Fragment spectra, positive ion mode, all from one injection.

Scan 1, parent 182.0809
# tall (40-100%)
136.076 [C8H10NO+ loss of CH2O2]
# medium (10-40%)
119.049 [C8H7O+ loss of CH5NO2]	123.044 [C7H7O2+ loss of C2H5NO]	147.044 [C9H7O2+ loss of H2O + NH3]	165.054 [C9H9O3+ loss of NH3]	175.031	182.080 [precursor]
# short (0-10%)
56.965	91.054 [C7H7+ loss of C2H5NO3]	95.049 [C6H7O+ loss of C3H5NO2]	137.079	139.039	148.045	152.029	164.070	166.026
Assignment: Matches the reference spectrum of Tyrosine. Formula C9H11NO3, ion [M+H]+, structure c1(O)ccc(CC(N)C(=O)O)cc1. Isomers are not excluded. Compound class: Organic acids and derivatives / Carboxylic acids and derivatives. RT 0.4 min.

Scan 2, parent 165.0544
# tall (40-100%)
119.049 [C8H7O+ loss of CH2O2]	123.044 [C7H7O2+ loss of C2H2O]
# medium (10-40%)
95.049 [C6H7O+ loss of C3H2O2]	139.039 [C7H7O3+ loss of C2H2]	147.044 [C9H7O2+ loss of H2O]
# short (0-10%)
56.965	91.054 [C7H7+ loss of C2H2O3]	103.054	109.065 [C7H9O+ loss of C2O2]	124.047	125.042	130.033	137.059	141.102	148.044	152.028	165.054 [precursor]
Assignment: Ion formula C9H9O3+; adduct and structure open. RT 0.4 min.

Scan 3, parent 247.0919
# tall (40-100%)
132.065 [C5H10NO3+]	160.060 [C6H10NO4+ loss of C3H5NO2]
# medium (10-40%)
86.060 [C4H8NO+]	102.055 [C4H8NO2+]	114.055 [C5H8NO2+]
# short (0-10%)
56.050	60.045	70.065	74.060 [C3H8NO+]	85.028	88.039 [C3H6NO2+]	116.070 [C5H10NO2+]	146.044	188.079	203.010	212.015	230.138	247.092 [precursor]
Assignment: Ion formula C9H15N2O6+; adduct and structure open. Class: Carboxylic acids and derivatives. RT 0.4 min.
Ranked candidates: O=C(O)CN(CO)CCN(CC(=O)O)CC(=O)O as [M+H-H2O]+: 0.17; C=[N+](CCN(CC(=O)O)CC(=O)O)CC(=O)O as [M]+: 0.06; none of these: 0.77

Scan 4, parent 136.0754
# tall (40-100%)
91.054 [C7H7+ loss of CH3NO]	119.049 [C8H7O+ loss of NH3]	136.076 [precursor]
# short (0-10%)
92.049 [C6H6N+ loss of C2H4O]	92.057	107.049	109.065	118.065	120.052
Assignment: Ion formula C8H10NO+; adduct and structure open. Possibly formed in the source. RT 0.4 min.

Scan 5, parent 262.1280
# tall (40-100%)
72.081 [C4H10N+]	85.028 [C4H5O2+]	130.050 [C5H8NO3+]	216.123 [C10H18NO4+ loss of CH2O2]	244.118 [C11H18NO5+ loss of H2O]	262.128 [precursor]
# medium (10-40%)
60.081 [C3H10N+]	84.081 [C5H10N+]	97.028 [C5H5O2+]	102.091 [C5H12NO+]	118.086 [C5H12NO2+]	127.039 [C6H7O3+]	130.086 [C6H12NO2+]	143.058	144.102 [C7H14NO2+]	145.049 [C6H9O4+]	198.112 [C10H16NO3+ loss of CH2O2 + H2O]	234.133 [C10H20NO5+ loss of CO]
Assignment: CAR 4:1;O2, C11H19NO6, [M+H]+; acylcarnitine by its class-specific fragments. Only the carbons, unsaturation and extra oxygens of the chain are known. RT 0.4 min.

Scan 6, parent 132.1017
# tall (40-100%)
86.096 [C5H12N+ loss of CH2O2]
# medium (10-40%)
74.060 [C3H8NO+ loss of C3H6O]	90.055 [C3H8NO2+ loss of C3H6]
# short (0-10%)
56.050 [C3H6N+ loss of C3H8O2]	60.045	69.070	86.060 [C4H8NO+ loss of C2H6O]	87.026	87.100	102.055
Assignment: Ion formula C6H14NO2+; adduct and structure open. Class: Carboxylic acids and derivatives. RT 0.4 min.

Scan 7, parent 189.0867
# tall (40-100%)
102.055 [C4H8NO2+ loss of C3H5NO2]
# medium (10-40%)
56.050 [C3H6N+]	189.087 [precursor]
# short (0-10%)
56.965	58.066 [C3H8N+]	70.065 [C4H8N+]	74.060	84.068	103.058	114.055 [C5H8NO2+ loss of C2H5NO2]	130.074	132.065	143.081 [C6H11N2O2+ loss of CH2O2]	160.060	177.028
Assignment: Ion formula C7H13N2O4+; adduct and structure open. Class: Carboxylic acids and derivatives. Possibly formed in the source. RT 0.4 min.

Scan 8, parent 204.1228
# tall (40-100%)
85.028 [C4H5O2+]
# medium (10-40%)
60.081 [C3H10N+]	72.081 [C4H10N+]	116.070 [C5H10NO2+ loss of C4H8O2]	145.049 [C6H9O4+ loss of C3H9N]	204.123 [precursor]
# short (0-10%)
144.102
Assignment: Ion formula C9H18NO4+; adduct and structure open. Class: Carboxylic acids and derivatives. RT 0.4 min.

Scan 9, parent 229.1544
# tall (40-100%)
229.154 [precursor]
# medium (10-40%)
70.065 [C4H8N+]	142.086 [C7H12NO2+ loss of C4H9NO]
# short (0-10%)
56.965	58.066 [C3H8N+]	60.081 [C3H10N+]	84.081 [C5H10N+]	84.960	102.970	109.065 [C7H9O+]	120.981	124.075 [C7H10NO+]	127.032	132.065 [C5H10NO3+ loss of C6H11N]	179.058	184.096 [C9H14NO3+ loss of C2H7N]	189.043	207.054
Assignment: Ion formula C11H21N2O3+; adduct and structure open. RT 0.5 min.
Ranked candidates for C11H20N2O3 [M]+: Tmap, CC(C(=O)N1CCCC1C(=O)[O-])[N+](C)(C)C: 0.30; none of these: 0.70

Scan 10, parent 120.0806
# tall (40-100%)
120.081 [precursor]
# medium (10-40%)
93.070 [C7H9+ loss of HCN]	103.054 [C8H7+ loss of NH3]
# short (0-10%)
91.054 [C7H7+ loss of CH3N]	104.057	118.065
Assignment: Ion formula C8H10N+; adduct and structure open. RT 0.5 min.

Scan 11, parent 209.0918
# tall (40-100%)
94.065 [C6H8N+ (*c1ccccc1N)]	146.060 [C9H8NO+ loss of CH5NO2]	192.065 [C10H10NO3+ loss of NH3]
# medium (10-40%)
74.024 [C2H4NO2+]	136.076 [C8H10NO+ (*CC(=O)c1ccccc1N)]	149.059	150.055 [C8H8NO2+ loss of C2H5NO]	174.055 [C10H8NO2+ loss of H2O + NH3]
# short (0-10%)
87.044	99.007 [C4H3O3+]	103.039	111.876	118.065 [C8H8N+ loss of C2H5NO3]	120.044 [C7H6NO+ (*C(=O)c1ccccc1N)]	132.044 [C8H6NO+ loss of C2H7NO2]	163.086 [C9H11N2O+ loss of CH2O2]	164.070 [C9H10NO2+ loss of CH3NO]	209.093 [precursor]
Assignment: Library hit: Kynurenine; C10H12N2O3; [M+H]+; Nc1ccccc1C(=O)CC(N)C(=O)O. No standard was run, so an isomer is possible. Belongs to Organic oxygen compounds > Organooxygen compounds. RT 0.5 min.

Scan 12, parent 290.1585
# tall (40-100%)
85.028 [C4H5O2+]	290.159 [precursor]
# medium (10-40%)
60.081 [C3H10N+]	101.060 [C5H9O2+]	111.044 [C6H7O2+]	129.054 [C6H9O3+]	213.075 [C10H13O5+ loss of C3H11NO]	231.085 [C10H15O6+ loss of C3H9N]
# short (0-10%)
70.930	86.032	87.983	100.119	144.101 [C7H14NO2+]	147.065	156.137
Assignment: Lipid CAR 6:1;O2 (C13H23NO6, [M+H]+), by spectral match. Compound class: acylcarnitine. RT 0.5 min.

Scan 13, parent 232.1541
# tall (40-100%)
85.028 [C4H5O2+]
# medium (10-40%)
173.081 [C8H13O4+ loss of C3H9N]	232.154 [precursor]
# short (0-10%)
60.081 [C3H10N+]
Assignment: [M+H]+ of CAR 4:0, C11H21NO4 (rule-based lipid annotation). RT 0.6 min.

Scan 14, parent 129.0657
# tall (40-100%)
129.066 [precursor]
# medium (10-40%)
56.050 [C3H6N+ loss of C2H3NO2]	84.044 [C4H6NO+ loss of CH3NO]	84.081
# short (0-10%)
70.942	72.045 [C3H6NO+ loss of C2H3NO]	72.937	73.029 [C3H5O2+ loss of C2H4N2]	73.076 [C3H9N2+ loss of C2O2]	74.060 [C3H8NO+ loss of C2HNO]	82.065	83.061 [C4H7N2+ loss of CH2O2]	86.060 [C4H8NO+ loss of HNCO]	88.952	97.008	102.055 [C4H8NO2+ loss of HCN]	106.963	111.968
Assignment: Ion formula C5H9N2O2+; adduct and structure open. Class: Carboxylic acids and derivatives. RT 0.6 min.

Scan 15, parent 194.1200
# tall (40-100%)
135.044 [C8H7O2+ loss of C3H9N]	194.117 [precursor]
# medium (10-40%)
58.066 [C3H8N+]	174.012
# short (0-10%)
89.060	102.027	107.049	129.014	133.027	136.047	138.020	176.107
Assignment: Likely formula C11H15NO2 ([M+H]+, ion C11H16NO2+). RT 0.6 min.
Ranked candidates for C11H15NO2 [M+H]+: Butyl 4-aminobenzoate, CCCCOC(=O)c1ccc(N)cc1: 0.17; none of these: 0.83

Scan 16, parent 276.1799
# tall (40-100%)
85.028 [C4H5O2+]	276.180 [precursor]
# medium (10-40%)
174.102
# short (0-10%)
55.002	60.081 [C3H10N+]	79.956	145.049 [C6H9O4+]	180.139	225.216	236.867
Assignment: [M+H]+ of CAR 6:0;O, C13H25NO5 (rule-based lipid annotation). The places of the oxygens and of any double bond are not determined. RT 0.9 min.

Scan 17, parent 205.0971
# tall (40-100%)
146.060 [C9H8NO+ loss of C2H5NO]	188.070 [C11H10NO2+ loss of NH3]
# medium (10-40%)
118.065 [C8H8N+ loss of C3H5NO2]	144.081 [C10H10N+ loss of CH3NO2]
# short (0-10%)
130.049	132.081 [C9H10N+ loss of C2H3NO2]	147.063	159.092 [C10H11N2+ loss of CH2O2]	170.060 [C11H8NO+ loss of H2O + NH3]	189.074
Assignment: Neutral formula C11H12N2O2 ([M+H]+); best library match Tryptophan, SMILES NC(Cc1c[nH]c2ccccc12)C(=O)O. Alternative with the same formula: O=C(O)CNCc1c[nH]c2ccccc12. Compound class: Organoheterocyclic compounds / Indoles and derivatives. RT 0.9 min.

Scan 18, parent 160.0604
# tall (40-100%)
86.060 [C4H8NO+ loss of C2H2O3]	132.065 [C5H10NO3+ loss of CO]
# medium (10-40%)
56.050 [C3H6N+]	60.045 [C2H6NO+]	74.060 [C3H8NO+ loss of C3H2O3]	88.039 [C3H6NO2+ loss of C3H4O2]	102.055 [C4H8NO2+ loss of C2H2O2]	114.055 [C5H8NO2+ loss of CH2O2]	132.081	160.060 [precursor]
# short (0-10%)
104.070	113.963	118.065	129.066	130.065	131.974	133.084	142.065
Assignment: Ion formula C6H10NO4+; adduct and structure open. Class: Carboxylic acids and derivatives. Possibly formed in the source. RT 0.9 min.

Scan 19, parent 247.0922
# tall (40-100%)
132.065 [C5H10NO3+]	160.060 [C6H10NO4+ loss of C3H5NO2]
# medium (10-40%)
88.039 [C3H6NO2+]	114.055 [C5H8NO2+]
# short (0-10%)
56.050	74.060 [C3H8NO+]	86.060 [C4H8NO+]	102.055 [C4H8NO2+]	116.070 [C5H10NO2+]	120.877	121.903	124.087	146.047	185.012	188.079	247.093 [precursor]
Assignment: Ion formula C9H15N2O6+; adduct and structure open. Class: Carboxylic acids and derivatives. RT 0.9 min.
Ranked candidates: O=C(O)CN(CO)CCN(CC(=O)O)CC(=O)O as [M+H-H2O]+: 0.17; C=[N+](CCN(CC(=O)O)CC(=O)O)CC(=O)O as [M]+: 0.06; none of these: 0.77

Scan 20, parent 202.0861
# tall (40-100%)
184.076 [C12H10NO+ loss of H2O]
# medium (10-40%)
156.080 [C11H10N+ loss of CH2O2]	202.086 [precursor]
# short (0-10%)
54.065	69.073	130.066	157.075	185.078
Assignment: Level 4: C12H11NO2 | [M+H]+. RT 0.9 min.

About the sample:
Organism: Homo sapiens
Mass spectrometer: Q Exactive
Sampling clock time: 11:15
Method: C18 positive mode Q Exactive
Clinical group: sleep deprivation
Time: Visit1
Extract: methanol-water (4:1)
Material: blood plasma
Title: ONR Primary - Human-Plasma
Repository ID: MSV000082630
